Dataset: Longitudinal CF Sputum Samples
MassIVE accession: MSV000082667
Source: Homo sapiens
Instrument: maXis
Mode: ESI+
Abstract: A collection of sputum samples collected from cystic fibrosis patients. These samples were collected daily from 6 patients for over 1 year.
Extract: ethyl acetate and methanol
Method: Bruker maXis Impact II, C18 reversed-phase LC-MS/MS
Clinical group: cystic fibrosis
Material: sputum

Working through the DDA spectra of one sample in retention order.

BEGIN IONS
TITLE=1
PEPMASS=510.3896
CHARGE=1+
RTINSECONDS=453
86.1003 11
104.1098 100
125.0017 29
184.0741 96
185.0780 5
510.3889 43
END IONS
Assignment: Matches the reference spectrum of LPC O-18:0: C26H56NO6P, ion [M+H]+. The spectrum gives chain length, not branching or attachment site.

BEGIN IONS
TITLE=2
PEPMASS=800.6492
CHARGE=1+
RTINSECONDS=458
184.0748 100
185.0772 6
339.2953 4
605.5484 6 C39H73O4+ (loss of C7H18NO3P)
617.5393 3
796.6129 5
797.6200 3
798.6364 9
800.6495 25 C46H91NO7P+ precursor
END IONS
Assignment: Lipid: PC O-38:2 (C46H90NO7P, [M+H]+). Only the total of carbons and double bonds is known.

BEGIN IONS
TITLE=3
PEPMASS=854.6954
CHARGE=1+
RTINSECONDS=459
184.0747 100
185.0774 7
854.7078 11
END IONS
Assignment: [M+H]+ of PC O-42:3, C50H96NO7P (rule-based lipid annotation).

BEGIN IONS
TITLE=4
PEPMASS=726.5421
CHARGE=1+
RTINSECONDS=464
121.1051 12
184.0739 29
307.2990 15 C21H39O+
337.2747 51 C21H37O3+
338.2755 8
339.2885 100 C21H39O3+
340.2944 12
361.2760 7
363.2890 27 C23H39O3+
364.2611 7
364.2910 17
390.2695 8
392.2845 7
462.3062 7
585.5182 9
587.5363 30 C39H71O3+ (loss of C2H6NO4P)
589.5510 17
682.4756 7 C38H69NO7P+ (loss of C3H8)
END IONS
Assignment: Ion formula C41H77NO7P+; adduct and structure open. (p = 0.99)

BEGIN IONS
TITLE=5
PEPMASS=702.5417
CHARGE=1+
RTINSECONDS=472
111.1194 4
125.0005 6 C2H6O4P+
135.1167 4 C10H15+
184.0743 100
184.1087 4
185.0778 6
265.2513 4
279.2680 4
313.2748 5 C19H37O3+
337.2709 6 C21H37O3+
339.2877 52 C21H39O3+
340.2902 13
364.2588 9 C18H39NO4P+
561.5244 12 C37H69O3+ (loss of C2H8NO4P)
562.5317 3
563.5299 8
564.5397 8
END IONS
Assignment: Ion formula C39H77NO7P+; adduct and structure open. (p = 1.00)

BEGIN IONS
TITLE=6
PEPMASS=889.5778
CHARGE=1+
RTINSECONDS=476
110.1061 5
121.1005 7 C9H13+
184.0734 9
245.1768 6
267.2621 8
283.0211 16
341.3034 21 C21H41O3+
342.3051 6
607.5416 8
625.5213 8 C41H69O4+
626.5254 10
627.5291 34
628.5310 16
629.5473 100 C41H73O4+
630.5529 33
631.5607 29
632.5472 12
765.0579 5
END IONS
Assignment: C47H86O13P+; most likely C47H85O13P as [M+H]+. No structure assigned. (p = 0.93)

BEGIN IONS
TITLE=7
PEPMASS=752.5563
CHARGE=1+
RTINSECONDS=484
93.0726 9
135.1204 7
184.0749 100
185.0741 17
203.1781 8 C15H23+
294.3181 8
307.2991 12 C21H39O+
337.2688 9
339.2861 7 C21H39O3+
361.2743 50 C23H37O3+
362.2755 18
363.2862 27 C23H39O3+
385.2732 17
387.2790 7
389.3047 10 C25H41O3+
392.2920 19
607.5523 11
611.5375 11 C41H71O3+ (loss of C2H8NO4P)
END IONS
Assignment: Ion formula C43H79NO7P+; adduct and structure open. Likely class: Glycerophospholipids. (p = 0.99)

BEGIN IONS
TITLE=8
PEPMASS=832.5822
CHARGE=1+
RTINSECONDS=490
104.1097 3
125.0009 4
184.0742 100
185.0777 7
361.2707 8 C23H37O3+
649.5162 8
773.5002 4
774.5072 3
829.6876 6
830.6912 4
832.5834 13 C48H83NO8P+ precursor
END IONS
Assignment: C48H83NO8P+; most likely C48H82NO8P as [M+H]+. No structure assigned. (p = 0.92)

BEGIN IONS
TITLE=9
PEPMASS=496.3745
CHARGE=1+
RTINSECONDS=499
86.0339 5
98.9869 19
124.0217 4
125.1030 4
138.0568 4
142.0333 5
155.0146 15
198.0500 6
253.1505 4
253.1749 4
283.2606 4
320.3015 3
322.3466 100 C22H44N+ (loss of C3H11O6P)
323.3486 24
324.3477 6
325.1963 4
340.3551 24 C22H46NO+ (loss of C3H9O5P)
341.3622 8
END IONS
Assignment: C25H55NO6P+; most likely C25H54NO6P as [M+H]+. No structure assigned. (p = 0.93)

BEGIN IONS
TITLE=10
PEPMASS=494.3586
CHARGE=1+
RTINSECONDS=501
322.3456 100 C22H44N+ (loss of C3H9O6P)
323.3500 23
340.3560 21 C22H46NO+ (loss of C3H7O5P)
341.3587 6
420.3196 6 C22H47NO4P+ (loss of C3H6O2)
476.3503 4 C25H51NO5P+ (loss of H2O)
END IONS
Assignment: C25H52NO6P, seen as [M+H]+: LPE O-20:1. Double-bond position and branching are not determined.

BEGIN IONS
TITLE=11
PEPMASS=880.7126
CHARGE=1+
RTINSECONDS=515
184.0743 100
185.0792 4
601.5208 5 C39H69O4+
602.5160 4 C38H68NO4+
603.5295 7
623.5012 3
819.6114 5
820.6284 5
876.6700 4
877.6827 4
878.6867 15
END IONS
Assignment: [M+H]+ of PC O-44:4, C52H98NO7P (rule-based lipid annotation).

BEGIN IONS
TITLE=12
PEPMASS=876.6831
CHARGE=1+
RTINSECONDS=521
149.0666 3
184.0730 100
185.0759 7
601.5233 9
603.5242 4
816.5909 4
817.6213 6
818.5984 7 C48H85NO7P+ (loss of C4H10)
819.6365 6
874.6758 5
876.6832 11
END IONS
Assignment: [M+H]+ of PC O-44:6, C52H94NO7P (rule-based lipid annotation). Sum composition; the individual chains are not resolved.

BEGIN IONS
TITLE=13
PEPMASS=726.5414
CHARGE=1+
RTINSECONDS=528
164.0073 7
184.0733 61
185.0764 15
265.2529 10 C18H33O+
308.2967 7 C20H38NO+
337.2729 22 C21H37O3+
338.2789 13 C17H41NO3P+
339.2894 100 C21H39O3+
340.2958 15
363.2881 26 C23H39O3+
364.2906 8
390.2750 9
392.2972 10
585.5169 10
587.5326 17
588.5370 8
589.5519 15 C39H73O3+ (loss of C2H4NO4P)
667.4866 7
END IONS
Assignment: Ion formula C41H77NO7P+; adduct and structure open. Likely class: Glycerophospholipids. (p = 0.99)

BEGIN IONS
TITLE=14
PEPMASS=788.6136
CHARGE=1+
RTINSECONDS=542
146.9834 4 C4H4O4P+
184.0742 100
185.0771 7
587.5375 4
603.5352 5 C39H71O4+ (loss of C5H16NO4P)
605.5483 23 C39H73O4+ (loss of C5H14NO4P)
606.5505 8
609.5200 4
731.4964 4
733.5119 16
786.5994 8
788.6136 6 C44H87NO8P+ precursor
END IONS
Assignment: C44H87NO8P+; most likely C44H86NO8P as [M+H]+. No structure assigned. (p = 0.95)

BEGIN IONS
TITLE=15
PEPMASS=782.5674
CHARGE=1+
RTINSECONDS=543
146.9840 18 C4H4O4P+
184.0743 100
185.0755 5
337.2728 4
339.2900 4 C21H39O3+
389.3042 9
390.3078 3
577.5181 6
599.4991 15
600.5031 6
723.4905 18 C39H73NaO8P+ (loss of C3H9N)
724.4940 8
725.4966 3
782.5657 29 C42H82NNaO8P+ precursor
END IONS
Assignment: Ion formula C42H82NNaO8P+; adduct and structure open. Likely class: Glycerophospholipids. (p = 0.97)

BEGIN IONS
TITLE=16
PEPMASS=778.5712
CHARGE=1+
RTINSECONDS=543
146.9837 11 C4H4O4P+
184.0741 100
185.0776 9
186.0783 6
307.3033 3
337.2729 5 C21H37O3+
361.2709 10 C23H37O3+
362.2768 4
385.2748 10 C25H37O3+
387.2872 9 C25H39O3+
389.3041 25 C25H41O3+
390.3077 5
392.2889 6 C20H43NO4P+
577.5239 3
599.5018 9 C39H67O4+ (loss of C6H14NO3P)
639.5637 6
723.4849 10
END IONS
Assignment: C45H81NO7P+; most likely C45H80NO7P as [M+H]+. No structure assigned. (p = 0.93)

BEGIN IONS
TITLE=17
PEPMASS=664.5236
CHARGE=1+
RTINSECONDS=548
125.0026 7
184.0746 100
185.0765 8
194.1257 7
209.1534 10 C13H21O2+
267.1566 8 C15H23O4+
267.2936 9
282.2889 8
299.2619 7
333.1577 7
521.2838 6
522.5281 21
522.5771 5
661.4615 5
END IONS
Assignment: Lipid: PC O-28:0 (C36H74NO7P, [M+H]+).

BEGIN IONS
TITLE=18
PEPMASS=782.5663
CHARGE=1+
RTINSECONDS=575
146.9831 18 C4H4O4P+
184.0744 100
389.3038 5
577.5186 9
599.4988 18
600.5014 7
723.4911 20 C39H73NaO8P+ (loss of C3H9N)
724.4946 11
782.5649 38 C42H82NNaO8P+ precursor
END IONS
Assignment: Ion formula C42H82NNaO8P+; adduct and structure open. Likely class: Glycerophospholipids. (p = 0.97)

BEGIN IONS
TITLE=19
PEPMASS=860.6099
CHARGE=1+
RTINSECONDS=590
184.0746 100
185.0800 11
250.2538 4 C17H32N+
262.2535 68 C18H32N+
263.2563 20
264.2616 3
280.2660 5
488.4839 4
500.4809 20 C34H62NO+
501.4820 6
518.4921 93 C34H64NO2+
519.4968 31
520.5002 5
842.5898 18
843.6116 6
856.7172 5
857.7178 10
858.7324 8
END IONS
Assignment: [M+H]+ of PC 42:7, C50H86NO8P (rule-based lipid annotation).

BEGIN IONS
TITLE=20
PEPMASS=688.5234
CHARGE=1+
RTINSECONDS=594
121.1004 5 C9H13+
171.0804 6 C12H11O+
184.0734 100
185.0773 4
258.2341 6
325.2666 5
339.2964 6
355.2716 5
549.4802 4
550.5179 25 C35H68NO3+ (loss of C3H7O4P)
551.5225 10
555.3600 5
END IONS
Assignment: [M+H]+ of PC O-30:2, C38H74NO7P (rule-based lipid annotation).

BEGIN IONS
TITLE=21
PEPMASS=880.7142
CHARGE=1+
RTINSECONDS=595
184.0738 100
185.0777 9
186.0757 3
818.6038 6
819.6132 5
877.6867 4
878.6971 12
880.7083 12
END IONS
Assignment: [M+H]+ of PC O-44:4, C52H98NO7P. (p = 0.96)

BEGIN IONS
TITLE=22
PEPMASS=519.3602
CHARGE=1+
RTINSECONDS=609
120.0840 24 C5H14NS+
166.0905 20 C6H16NO2S+
174.0917 9 C11H12NO+
184.0725 9
203.0829 7
206.0634 8 C11H12NOS+
250.0569 10
252.0635 7
268.2991 25 C18H38N+
269.3024 9
309.2560 14 C23H33+
326.2858 100
327.2863 11
328.2769 10
416.3500 17 C27H46NO2+ (loss of C3H5NOS)
418.3539 12
503.3404 8
519.3632 22 C30H51N2O3S+ precursor
END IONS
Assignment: C30H51N2O3S+; most likely C30H50N2O3S as [M+H]+. No structure assigned. (p = 0.95).
Ranked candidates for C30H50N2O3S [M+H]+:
CCCCCCCCC=CCCCCCCCCNC(CS)C(=O)NC(Cc1ccccc1)C(=O)O (in silico): 0.13
CCCCCCCCCCCCCCCCCC1NC(C(=O)NC(Cc2ccccc2)C(=O)O)CS1 (in silico): 0.07
none of these: 0.80

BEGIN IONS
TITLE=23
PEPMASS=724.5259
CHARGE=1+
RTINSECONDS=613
95.0897 4
105.0706 5 C8H9+
109.1022 4
119.0900 7
129.0574 5
135.1189 5
171.1168 4 C13H15+
184.0742 100
185.0777 21
203.1814 5
266.2832 7 C18H36N+
269.2274 4 C20H29+
279.2658 8 C19H35O+
337.2743 7 C21H37O3+
339.2879 4 C21H39O3+
361.2720 44 C23H37O3+
362.2761 14
364.2582 12 C18H39NO4P+
END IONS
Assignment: Ion formula C41H75NO7P+; adduct and structure open. (p = 0.99)

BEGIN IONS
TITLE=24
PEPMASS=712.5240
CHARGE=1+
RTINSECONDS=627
127.1504 8
161.1410 7
184.0738 100
264.2417 8
283.2212 4
283.2625 5 C18H35O2+
306.2926 6
313.2642 5
337.2756 35
339.2863 6 C21H39O3+
439.3722 4
479.4107 4 C30H55O4+
543.4367 4 C35H59O4+ (loss of C5H16NO3P)
573.4743 9
574.4826 7 C36H64NO4+ (loss of C4H11O3P)
575.5033 20 C37H67O4+ (loss of C3H8NO3P)
707.4951 6
END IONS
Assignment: [M+H]+ of PC O-32:4, C40H74NO7P (rule-based lipid annotation).

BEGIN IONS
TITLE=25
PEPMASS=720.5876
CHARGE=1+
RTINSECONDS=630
184.0740 100
185.0758 5
361.2725 13 C23H37O3+
577.5158 16 C37H69O4+ (loss of C3H14NO3P)
578.5229 6 C33H73NO4P+ (loss of C7H10O3)
664.4510 3
720.5830 4 C40H83NO7P+ precursor
END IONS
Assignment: Lipid: PC O-32:0 (C40H82NO7P, [M+H]+). Only the total of carbons and double bonds is known.

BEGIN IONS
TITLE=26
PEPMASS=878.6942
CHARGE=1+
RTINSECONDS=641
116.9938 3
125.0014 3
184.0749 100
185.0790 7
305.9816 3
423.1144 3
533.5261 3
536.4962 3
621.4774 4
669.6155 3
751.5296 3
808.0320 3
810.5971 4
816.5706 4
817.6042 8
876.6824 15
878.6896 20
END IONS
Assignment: ether phosphatidylcholine; PC O-44:5; C52H96NO7P; [M+H]+.

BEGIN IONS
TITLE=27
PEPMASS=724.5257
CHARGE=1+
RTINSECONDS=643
95.0866 8 C7H11+
107.0876 6
121.1029 6
133.1021 6 C10H13+
145.1011 7 C11H13+
184.0738 76
203.1806 18 C15H23+
266.2874 14
279.2673 22 C19H35O+
337.2781 6
359.2559 6 C23H35O3+
361.2725 100 C23H37O3+
362.2760 33
363.2884 8 C23H39O3+
364.2596 28
365.2583 7
540.4717 12
664.4647 8 C38H67NO6P+ (loss of C3H8O)
END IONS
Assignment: Ion formula C41H75NO7P+; adduct and structure open. (p = 0.99)

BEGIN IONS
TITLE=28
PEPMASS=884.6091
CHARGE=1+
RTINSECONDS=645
184.0735 100
185.0762 7
601.5565 6 C40H73O3+
625.5327 7
727.5591 6
863.6248 6
881.7144 18
882.7024 6
884.6071 94 C52H87NO8P+ precursor
END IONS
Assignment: PC 44:9, C52H86NO8P, [M+H]+; phosphatidylcholine by its class-specific fragments.

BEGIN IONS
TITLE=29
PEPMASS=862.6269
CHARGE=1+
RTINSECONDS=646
184.0733 9
252.2702 6 C17H34N+
264.2698 60 C18H34N+
265.2709 5
282.2817 11
490.4901 4
502.4987 25 C34H64NO+
503.5037 9
520.5092 100 C34H66NO2+
521.5082 27
522.5211 7
844.6127 24 C46H86NO12+ (loss of H2O)
845.6078 12
846.6360 3
END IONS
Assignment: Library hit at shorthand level: Hex2Cer 18:1;O2/16:0 | C46H87NO13 | [M+H]+.
